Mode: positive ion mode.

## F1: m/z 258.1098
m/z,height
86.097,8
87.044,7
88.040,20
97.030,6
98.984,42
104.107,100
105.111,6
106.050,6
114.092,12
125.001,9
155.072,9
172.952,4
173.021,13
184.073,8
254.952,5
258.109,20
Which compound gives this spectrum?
The ion is C8H21NO6P+. (p = 1.00). Elutes at 0.4 min.
Annotated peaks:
- 86.097: C5H12N+
- 87.044: C4H7O2+
- 88.040: C3H6NO2+
- 97.030: C5H5O2+
- 98.984: H4O4P+
- 104.107: C5H14NO+
- 106.050: C3H8NO3+
- 114.092: C6H12NO+
- 125.001: C2H6O4P+
- 173.021: C3H10O6P+ (C5H11N lost)
- 184.073: C5H15NO4P+ (C3H6O2 lost)
- 258.109: C8H21NO6P+ (precursor)

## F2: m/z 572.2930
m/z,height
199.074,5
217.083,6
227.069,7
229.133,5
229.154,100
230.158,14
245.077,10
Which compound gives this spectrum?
The ion is C25H42N5O10+. (p = 0.99). Elutes at 2.3 min.
Annotated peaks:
- 217.083: C8H13N2O5+
- 229.154: C11H21N2O3+
- 245.077: C9H13N2O6+

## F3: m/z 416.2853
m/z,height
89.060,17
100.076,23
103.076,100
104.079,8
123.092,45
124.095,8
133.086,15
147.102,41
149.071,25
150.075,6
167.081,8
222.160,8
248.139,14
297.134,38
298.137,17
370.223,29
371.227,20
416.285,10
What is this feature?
The ion is C18H42NO9+. (p = 0.98). Elutes at 2.9 min.
Annotated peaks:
- 89.060: C4H9O2+
- 103.076: C5H11O2+
- 147.102: C7H15O3+
- 371.227: C16H35O9+ (C2H7N lost)
- 416.285: C18H42NO9+ (precursor)

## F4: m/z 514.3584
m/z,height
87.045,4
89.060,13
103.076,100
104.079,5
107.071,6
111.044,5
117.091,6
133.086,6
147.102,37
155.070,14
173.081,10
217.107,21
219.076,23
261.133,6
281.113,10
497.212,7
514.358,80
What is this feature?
The ion is C24H52NO10+. This ion alone may not settle the call. (p = 0.95). Elutes at 3.8 min.
Annotated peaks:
- 87.045: C4H7O2+
- 89.060: C4H9O2+
- 103.076: C5H11O2+
- 107.071: C4H11O3+
- 111.044: C6H7O2+
- 117.091: C6H13O2+
- 147.102: C7H15O3+
- 217.107: C10H17O5+
- 261.133: C12H21O6+
- 514.358: C24H52NO10+ (precursor)

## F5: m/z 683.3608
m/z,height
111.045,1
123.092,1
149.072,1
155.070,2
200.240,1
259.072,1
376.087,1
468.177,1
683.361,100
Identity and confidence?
Ion C30H60KO14+, likely [M+K]+ of C30H60O14; structure open. This ion alone may not settle the call. (p = 0.91). Elutes at 4.0 min.
Annotated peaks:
- 111.045: C6H7O2+
- 149.072: C8H14K+
- 259.072: C13H16KO3+
- 683.361: C30H60KO14+ (precursor)

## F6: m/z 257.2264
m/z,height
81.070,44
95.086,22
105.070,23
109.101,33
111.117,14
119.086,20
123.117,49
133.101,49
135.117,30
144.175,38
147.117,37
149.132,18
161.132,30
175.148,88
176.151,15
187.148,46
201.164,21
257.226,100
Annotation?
The ion is C19H29+. (p = 1.00). Elutes at 7.4 min.
Annotated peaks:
- 81.070: C6H9+
- 95.086: C7H11+
- 105.070: C8H9+
- 109.101: C8H13+
- 111.117: C8H15+
- 119.086: C9H11+
- 123.117: C9H15+
- 135.117: C10H15+
- 147.117: C11H15+
- 149.132: C11H17+
- 161.132: C12H17+ (C7H12 lost)
- 175.148: C13H19+ (C6H10 lost)
- 187.148: C14H19+ (C5H10 lost)
- 201.164: C15H21+ (C4H8 lost)
- 257.226: C19H29+ (precursor)

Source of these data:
Organism or sample type: Homo sapiens
MS platform: Q Exactive
Preparation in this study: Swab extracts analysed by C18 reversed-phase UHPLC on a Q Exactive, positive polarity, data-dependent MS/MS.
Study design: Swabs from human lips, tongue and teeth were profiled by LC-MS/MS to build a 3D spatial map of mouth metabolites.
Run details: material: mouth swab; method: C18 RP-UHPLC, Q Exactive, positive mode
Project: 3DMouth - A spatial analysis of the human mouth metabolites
Tags: Human, Swab, Mouth, Teeth
